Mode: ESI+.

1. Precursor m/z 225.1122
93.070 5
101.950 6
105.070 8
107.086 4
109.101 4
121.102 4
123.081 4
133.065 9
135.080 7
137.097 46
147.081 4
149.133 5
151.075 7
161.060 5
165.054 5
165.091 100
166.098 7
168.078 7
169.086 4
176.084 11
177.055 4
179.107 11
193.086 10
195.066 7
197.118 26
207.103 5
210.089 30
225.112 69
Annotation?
Ion formula C12H17O4+; adduct and structure open. Estimated probability 1.00. Elutes at 4.5 min.
Assigned peaks: 93.070: C7H9+ | 105.070: C8H9+ | 107.086: C8H11+ | 109.101: C8H13+ | 133.065: C9H9O+ | 135.080: C9H11O+ | 137.097: C9H13O+ | 147.081: C10H11O+ | 151.075: C9H11O2+ | 161.060: C10H9O2+ | 165.054: C9H9O3+ | 165.091: C10H13O2+ | 169.086: C9H13O3+ | 176.084: C11H12O2+• | 179.107: C11H15O2+ | 193.086: C11H13O3+ | 195.066: C10H11O4+ | 197.118: C11H17O3+ | 207.103: C12H15O3+ | 210.089: C11H14O4+• | 225.112: C12H17O4+ precursor

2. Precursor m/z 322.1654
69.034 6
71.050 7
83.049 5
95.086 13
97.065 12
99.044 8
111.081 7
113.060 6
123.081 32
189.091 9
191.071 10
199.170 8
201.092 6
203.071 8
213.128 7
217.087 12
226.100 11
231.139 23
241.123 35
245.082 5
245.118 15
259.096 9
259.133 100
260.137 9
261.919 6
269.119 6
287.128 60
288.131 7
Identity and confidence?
Ion C17H24NO5+, likely [M+NH4]+ of C17H20O5; structure open. Estimated probability 0.98. Elutes at 4.6 min.
Assigned peaks: 69.034: C4H5O+ | 71.050: C4H7O+ | 83.049: C5H7O+ | 95.086: C7H11+ | 97.065: C6H9O+ | 99.044: C5H7O2+ | 111.081: C7H11O+ | 113.060: C6H9O2+ | 189.091: C12H13O2+ | 191.071: C11H11O3+ | 201.092: C13H13O2+ | 203.071: C12H11O3+ | 213.128: C15H17O+ | 217.087: C13H13O3+ | 226.100: C15H14O2+• | 231.139: C15H19O2+ | 241.123: C16H17O2+ | 245.082: C14H13O4+ | 245.118: C15H17O3+ | 259.133: C16H19O3+ | 269.119: C17H17O3+ | 287.128: C17H19O4+

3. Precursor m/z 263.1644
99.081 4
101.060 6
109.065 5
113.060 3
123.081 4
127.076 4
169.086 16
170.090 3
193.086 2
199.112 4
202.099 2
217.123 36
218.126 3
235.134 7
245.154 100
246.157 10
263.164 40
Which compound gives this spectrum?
Ion formula C16H23O3+; adduct and structure open. Estimated probability 0.99. Elutes at 4.7 min.
Assigned peaks: 99.081: C6H11O+ | 101.060: C5H9O2+ | 109.065: C7H9O+ | 127.076: C7H11O2+ | 169.086: C9H13O3+ | 199.112: C14H15O+ | 217.123: C14H17O2+ | 235.134: C14H19O3+ | 245.154: C16H21O2+ | 263.164: C16H23O3+ precursor

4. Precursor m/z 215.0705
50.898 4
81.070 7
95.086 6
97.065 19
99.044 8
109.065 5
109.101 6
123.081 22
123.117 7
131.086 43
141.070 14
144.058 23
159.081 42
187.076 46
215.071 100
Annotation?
Ion formula C13H11O3+; adduct and structure open. Estimated probability 1.00. Elutes at 4.8 min.
Assigned peaks: 99.044: C5H7O2+ | 131.086: C10H11+ | 141.070: C11H9+ | 144.058: C10H8O+• | 159.081: C11H11O+ | 187.076: C12H11O2+ | 215.071: C13H11O3+ precursor

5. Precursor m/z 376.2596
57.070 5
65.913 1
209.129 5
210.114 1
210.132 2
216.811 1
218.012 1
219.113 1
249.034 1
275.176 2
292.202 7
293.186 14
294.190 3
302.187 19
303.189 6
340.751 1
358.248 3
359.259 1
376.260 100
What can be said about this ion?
Ion formula C21H34N3O3+; adduct and structure open. Class: Benzene and substituted derivatives. Estimated probability 0.93. Elutes at 4.9 min.
Assigned peaks: 57.070: C4H9+ | 209.129: C11H17N2O2+ | 210.114: C11H16NO3+ | 219.113: C12H15N2O2+ | 275.176: C16H23N2O2+ | 292.202: C16H26N3O2+ | 293.186: C16H25N2O3+ | 302.187: C17H24N3O2+ | 376.260: C21H34N3O3+ precursor

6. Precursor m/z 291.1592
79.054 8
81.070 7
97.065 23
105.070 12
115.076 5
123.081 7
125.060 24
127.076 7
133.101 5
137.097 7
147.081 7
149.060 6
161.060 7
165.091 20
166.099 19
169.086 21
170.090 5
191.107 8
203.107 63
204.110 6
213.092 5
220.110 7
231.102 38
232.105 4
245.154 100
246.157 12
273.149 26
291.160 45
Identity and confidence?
Ion C17H23O4+, likely [M+H]+ of C17H22O4; structure open. Estimated probability 0.94. Elutes at 5.0 min.
Assigned peaks: 79.054: C6H7+ | 81.070: C6H9+ | 97.065: C6H9O+ | 105.070: C8H9+ | 115.076: C6H11O2+ | 125.060: C7H9O2+ | 127.076: C7H11O2+ | 133.101: C10H13+ | 137.097: C9H13O+ | 147.081: C10H11O+ | 149.060: C9H9O2+ | 161.060: C10H9O2+ | 165.091: C10H13O2+ | 166.099: C10H14O2+• | 169.086: C9H13O3+ | 191.107: C12H15O2+ | 203.107: C13H15O2+ | 213.092: C14H13O2+ | 231.102: C14H15O3+ | 245.154: C16H21O2+ | 273.149: C17H21O3+ | 291.160: C17H23O4+ precursor

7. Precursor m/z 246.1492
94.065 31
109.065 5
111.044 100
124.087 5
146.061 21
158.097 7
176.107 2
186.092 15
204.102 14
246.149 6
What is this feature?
Ion C15H20NO2+, likely [M+H]+ of C15H19NO2; structure open. Estimated probability 0.82. Elutes at 5.0 min.
Assigned peaks: 94.065: C6H8N+ | 109.065: C7H9O+ | 111.044: C6H7O2+ | 146.061: C9H8NO+ | 158.097: C11H12N+ | 186.092: C12H12NO+ | 204.102: C12H14NO2+ | 246.149: C15H20NO2+ precursor

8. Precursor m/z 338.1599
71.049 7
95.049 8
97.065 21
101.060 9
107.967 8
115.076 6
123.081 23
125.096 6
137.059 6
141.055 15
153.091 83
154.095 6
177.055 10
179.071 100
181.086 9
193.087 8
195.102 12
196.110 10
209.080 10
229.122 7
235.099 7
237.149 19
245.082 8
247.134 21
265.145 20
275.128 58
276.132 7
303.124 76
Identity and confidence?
Ion C17H24NO6+, likely [M+NH4]+ of C17H20O6; structure open. Estimated probability 0.95. Elutes at 5.2 min.
Assigned peaks: 71.049: C4H7O+ | 95.049: C6H7O+ | 97.065: C6H9O+ | 101.060: C5H9O2+ | 115.076: C6H11O2+ | 125.096: C8H13O+ | 137.059: C8H9O2+ | 141.055: C7H9O3+ | 153.091: C9H13O2+ | 177.055: C10H9O3+ | 179.071: C10H11O3+ | 181.086: C10H13O3+ | 193.087: C11H13O3+ | 195.102: C11H15O3+ | 196.110: C11H16O3+• | 229.122: C15H17O2+ | 237.149: C14H21O3+ | 245.082: C14H13O4+ | 247.134: C15H19O3+ | 265.145: C15H21O4+ | 275.128: C16H19O4+ | 303.124: C17H19O5+

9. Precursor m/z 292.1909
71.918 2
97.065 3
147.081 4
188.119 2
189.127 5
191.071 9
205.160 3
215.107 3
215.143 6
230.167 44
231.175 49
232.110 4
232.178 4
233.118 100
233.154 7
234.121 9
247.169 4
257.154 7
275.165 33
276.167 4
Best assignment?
Ion formula probably C17H26NO3+. Estimated probability 0.80. Elutes at 5.3 min.
Assigned peaks: 189.127: C13H17O+ | 191.071: C11H11O3+ | 215.143: C15H19O+ | 230.167: C16H22O+• | 231.175: C16H23O+ | 233.118: C14H17O3+ | 233.154: C15H21O2+ | 257.154: C17H21O2+ | 275.165: C17H23O3+

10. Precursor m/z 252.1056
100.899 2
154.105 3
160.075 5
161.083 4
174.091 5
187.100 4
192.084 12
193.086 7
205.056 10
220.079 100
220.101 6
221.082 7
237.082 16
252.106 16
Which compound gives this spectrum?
Ion formula C13H18NO2S+; adduct and structure open. Estimated probability 0.92. Elutes at 5.3 min.
Assigned peaks: 174.091: C11H12NO+ | 192.084: C11H14NS+ | 205.056: C11H11NOS+• | 220.079: C12H14NOS+ | 237.082: C12H15NO2S+• | 252.106: C13H18NO2S+ precursor

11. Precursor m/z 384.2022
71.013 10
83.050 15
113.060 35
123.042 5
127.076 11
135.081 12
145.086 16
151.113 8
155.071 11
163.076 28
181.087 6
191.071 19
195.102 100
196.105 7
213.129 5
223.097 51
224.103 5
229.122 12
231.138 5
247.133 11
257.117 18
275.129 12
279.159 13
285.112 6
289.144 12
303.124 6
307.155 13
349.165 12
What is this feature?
Ion C19H30NO7+, likely [M+NH4]+ of C19H26O7; structure open. Estimated probability 0.94. Elutes at 5.3 min.
Assigned peaks: 71.013: C3H3O2+ | 83.050: C5H7O+ | 113.060: C6H9O2+ | 127.076: C7H11O2+ | 135.081: C9H11O+ | 145.086: C7H13O3+ | 151.113: C10H15O+ | 155.071: C8H11O3+ | 163.076: C10H11O2+ | 181.087: C10H13O3+ | 191.071: C11H11O3+ | 195.102: C11H15O3+ | 223.097: C12H15O4+ | 231.138: C15H19O2+ | 247.133: C15H19O3+ | 275.129: C16H19O4+ | 279.159: C16H23O4+ | 285.112: C17H17O4+ | 289.144: C17H21O4+ | 303.124: C17H19O5+ | 307.155: C17H23O5+ | 349.165: C19H25O6+

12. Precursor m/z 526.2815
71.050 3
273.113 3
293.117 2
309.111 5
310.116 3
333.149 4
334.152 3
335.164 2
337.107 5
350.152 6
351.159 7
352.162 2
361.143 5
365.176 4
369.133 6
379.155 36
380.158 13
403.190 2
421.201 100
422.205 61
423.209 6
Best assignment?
Ion formula C30H40NO7+; adduct and structure open. Another ion of the same compound would help confirm this. Estimated probability 0.93. Elutes at 5.4 min.
Assigned peaks: 309.111: C19H17O4+ | 337.107: C20H17O5+ | 351.159: C22H23O4+ | 369.133: C21H21O6+ | 379.155: C23H23O5+ | 421.201: C26H29O5+

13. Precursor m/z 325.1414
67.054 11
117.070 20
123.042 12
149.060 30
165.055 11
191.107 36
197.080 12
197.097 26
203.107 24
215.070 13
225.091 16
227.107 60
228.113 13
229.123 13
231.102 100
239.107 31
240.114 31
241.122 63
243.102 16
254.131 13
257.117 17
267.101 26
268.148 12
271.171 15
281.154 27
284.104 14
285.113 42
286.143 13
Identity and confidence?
Ion formula C18H22NaO4+; adduct and structure open. Another ion of the same compound would help confirm this. Estimated probability 0.96. Elutes at 5.4 min.
Assigned peaks: 67.054: C5H7+ | 117.070: C9H9+ | 123.042: C5H8NaO2+ | 149.060: C9H9O2+ | 165.055: C9H9O3+ | 191.107: C12H15O2+ | 197.080: C8H14NaO4+ | 197.097: C14H13O+ | 203.107: C13H15O2+ | 215.070: C13H11O3+ | 225.091: C15H13O2+ | 227.107: C15H15O2+ | 229.123: C15H17O2+ | 231.102: C14H15O3+ | 239.107: C16H15O2+ | 240.114: C16H16O2+• | 241.122: C16H17O2+ | 243.102: C15H15O3+ | 254.131: C17H18O2+• | 257.117: C16H17O3+

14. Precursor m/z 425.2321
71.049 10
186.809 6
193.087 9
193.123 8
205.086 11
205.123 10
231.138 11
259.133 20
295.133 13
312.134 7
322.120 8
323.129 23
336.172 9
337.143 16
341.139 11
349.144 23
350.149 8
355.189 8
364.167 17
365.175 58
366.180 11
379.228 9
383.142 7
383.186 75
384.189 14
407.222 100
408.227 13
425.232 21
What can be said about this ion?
Ion formula C26H33O5+; adduct and structure open. Estimated probability 0.99. Elutes at 5.5 min.
Assigned peaks: 71.049: C4H7O+ | 193.087: C11H13O3+ | 193.123: C12H17O2+ | 205.086: C12H13O3+ | 205.123: C13H17O2+ | 231.138: C15H19O2+ | 259.133: C16H19O3+ | 295.133: C19H19O3+ | 323.129: C20H19O4+ | 337.143: C21H21O4+ | 341.139: C20H21O5+ | 364.167: C23H24O4+• | 365.175: C23H25O4+ | 379.228: C25H31O3+ | 383.186: C23H27O5+ | 407.222: C26H31O4+ | 425.232: C26H33O5+ precursor

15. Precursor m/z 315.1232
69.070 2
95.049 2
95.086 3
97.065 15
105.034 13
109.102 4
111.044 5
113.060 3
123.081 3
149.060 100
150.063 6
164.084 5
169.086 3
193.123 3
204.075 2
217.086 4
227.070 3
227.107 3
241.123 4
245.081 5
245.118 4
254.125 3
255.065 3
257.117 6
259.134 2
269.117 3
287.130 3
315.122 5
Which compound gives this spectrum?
Ion formula C18H19O5+; adduct and structure open. Estimated probability 0.96. Elutes at 5.5 min.
Assigned peaks: 97.065: C6H9O+ | 105.034: C7H5O+ | 111.044: C6H7O2+ | 149.060: C9H9O2+ | 217.086: C13H13O3+ | 245.081: C14H13O4+ | 257.117: C16H17O3+ | 315.122: C18H19O5+ precursor

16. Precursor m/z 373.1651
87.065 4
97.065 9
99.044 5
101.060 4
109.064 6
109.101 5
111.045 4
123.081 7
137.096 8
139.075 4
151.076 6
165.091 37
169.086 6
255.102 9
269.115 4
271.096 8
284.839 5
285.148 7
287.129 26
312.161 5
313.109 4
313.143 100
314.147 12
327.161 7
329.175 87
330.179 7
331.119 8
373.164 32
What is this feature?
Ion formula probably C21H25O6+. Estimated probability 0.80. Elutes at 5.6 min.
Assigned peaks: 97.065: C6H9O+ | 99.044: C5H7O2+ | 101.060: C5H9O2+ | 109.064: C7H9O+ | 109.101: C8H13+ | 111.045: C6H7O2+ | 137.096: C9H13O+ | 151.076: C9H11O2+ | 165.091: C10H13O2+ | 169.086: C9H13O3+ | 255.102: C16H15O3+ | 271.096: C16H15O4+ | 285.148: C18H21O3+ | 287.129: C17H19O4+ | 313.143: C19H21O4+ | 327.161: C20H23O4+ | 329.175: C20H25O4+ | 331.119: C18H19O6+ | 373.164: C21H25O6+ precursor

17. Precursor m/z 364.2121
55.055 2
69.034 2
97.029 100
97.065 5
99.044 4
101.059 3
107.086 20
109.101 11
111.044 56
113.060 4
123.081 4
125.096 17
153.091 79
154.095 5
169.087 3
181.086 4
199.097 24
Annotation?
Ion formula probably C20H30NO5+. Estimated probability 0.89. Elutes at 5.7 min.
Assigned peaks: 97.029: C5H5O2+ | 97.065: C6H9O+ | 107.086: C8H11+ | 109.101: C8H13+ | 111.044: C6H7O2+ | 113.060: C6H9O2+ | 125.096: C8H13O+ | 153.091: C9H13O2+ | 199.097: C10H15O4+

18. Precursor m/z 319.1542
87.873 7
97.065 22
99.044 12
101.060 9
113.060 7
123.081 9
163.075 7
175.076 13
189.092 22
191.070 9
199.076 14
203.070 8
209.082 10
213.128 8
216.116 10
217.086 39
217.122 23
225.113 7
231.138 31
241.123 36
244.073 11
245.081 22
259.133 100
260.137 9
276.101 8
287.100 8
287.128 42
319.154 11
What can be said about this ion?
Ion formula C18H23O5+; adduct and structure open. Estimated probability 1.00. Elutes at 5.7 min.
Assigned peaks: 97.065: C6H9O+ | 99.044: C5H7O2+ | 101.060: C5H9O2+ | 113.060: C6H9O2+ | 163.075: C10H11O2+ | 175.076: C11H11O2+ | 189.092: C12H13O2+ | 191.070: C11H11O3+ | 199.076: C13H11O2+ | 203.070: C12H11O3+ | 209.082: C11H13O4+ | 213.128: C15H17O+ | 216.116: C14H16O2+• | 217.086: C13H13O3+ | 217.122: C14H17O2+ | 225.113: C12H17O4+ | 231.138: C15H19O2+ | 241.123: C16H17O2+ | 244.073: C14H12O4+• | 245.081: C14H13O4+ | 259.133: C16H19O3+ | 287.128: C17H19O4+ | 319.154: C18H23O5+ precursor

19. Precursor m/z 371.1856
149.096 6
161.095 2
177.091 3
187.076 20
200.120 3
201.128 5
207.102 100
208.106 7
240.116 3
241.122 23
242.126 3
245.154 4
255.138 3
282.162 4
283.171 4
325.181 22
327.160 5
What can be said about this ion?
Ion formula C22H27O5+; adduct and structure open. Estimated probability 0.99. Elutes at 5.7 min.
Assigned peaks: 149.096: C10H13O+ | 187.076: C12H11O2+ | 201.128: C14H17O+ | 207.102: C12H15O3+ | 241.122: C16H17O2+ | 283.171: C19H23O2+ | 325.181: C21H25O3+ | 327.160: C20H23O4+

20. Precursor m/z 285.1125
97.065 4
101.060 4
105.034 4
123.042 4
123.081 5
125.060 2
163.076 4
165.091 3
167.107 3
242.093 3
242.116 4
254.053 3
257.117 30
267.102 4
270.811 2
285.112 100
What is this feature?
Ion formula C17H17O4+; adduct and structure open. Estimated probability 0.90. Elutes at 5.7 min.
Assigned peaks: 97.065: C6H9O+ | 101.060: C5H9O2+ | 105.034: C7H5O+ | 125.060: C7H9O2+ | 163.076: C10H11O2+ | 165.091: C10H13O2+ | 257.117: C16H17O3+ | 267.102: C17H15O3+ | 285.112: C17H17O4+ precursor

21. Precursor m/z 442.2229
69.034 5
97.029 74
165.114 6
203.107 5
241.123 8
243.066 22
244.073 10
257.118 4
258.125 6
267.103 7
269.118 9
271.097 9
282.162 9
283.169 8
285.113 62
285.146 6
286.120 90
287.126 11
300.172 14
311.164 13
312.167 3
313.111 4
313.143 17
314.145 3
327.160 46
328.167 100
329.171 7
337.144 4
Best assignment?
Ion C25H32NO6+, likely [M+NH4]+ of C25H28O6; structure open. Estimated probability 0.90. Elutes at 5.8 min.
Assigned peaks: 69.034: C4H5O+ | 97.029: C5H5O2+ | 203.107: C13H15O2+ | 241.123: C16H17O2+ | 243.066: C14H11O4+ | 257.118: C16H17O3+ | 267.103: C17H15O3+ | 269.118: C17H17O3+ | 271.097: C16H15O4+ | 283.169: C19H23O2+ | 285.113: C17H17O4+ | 286.120: C17H18O4+• | 300.172: C19H24O3+• | 311.164: C20H23O3+ | 313.143: C19H21O4+ | 327.160: C20H23O4+ | 328.167: C20H24O4+• | 337.144: C21H21O4+

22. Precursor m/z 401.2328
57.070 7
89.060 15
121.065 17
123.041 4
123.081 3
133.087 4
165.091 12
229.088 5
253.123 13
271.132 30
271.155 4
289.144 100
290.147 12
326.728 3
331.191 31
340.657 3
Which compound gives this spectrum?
Level 4: C24H33O5+. Elutes at 5.9 min.
Assigned peaks: 57.070: C4H9+ | 121.065: C8H9O+ | 165.091: C10H13O2+ | 229.088: C14H13O3+ | 253.123: C17H17O2+ | 271.132: C17H19O3+ | 289.144: C17H21O4+ | 331.191: C20H27O4+

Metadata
Source: Homo sapiens
Instrument: Q Exactive
Study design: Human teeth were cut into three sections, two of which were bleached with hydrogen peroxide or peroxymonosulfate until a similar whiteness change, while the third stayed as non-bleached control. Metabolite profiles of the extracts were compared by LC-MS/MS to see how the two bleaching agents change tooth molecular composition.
Run details: method: C18 LC-MS/MS positive mode DDA, Q Exactive; material: tooth crown (enamel and dentin); treatment: peroxymonosulfate bleaching
Project: phase 3 300 human teeth samples
Keywords: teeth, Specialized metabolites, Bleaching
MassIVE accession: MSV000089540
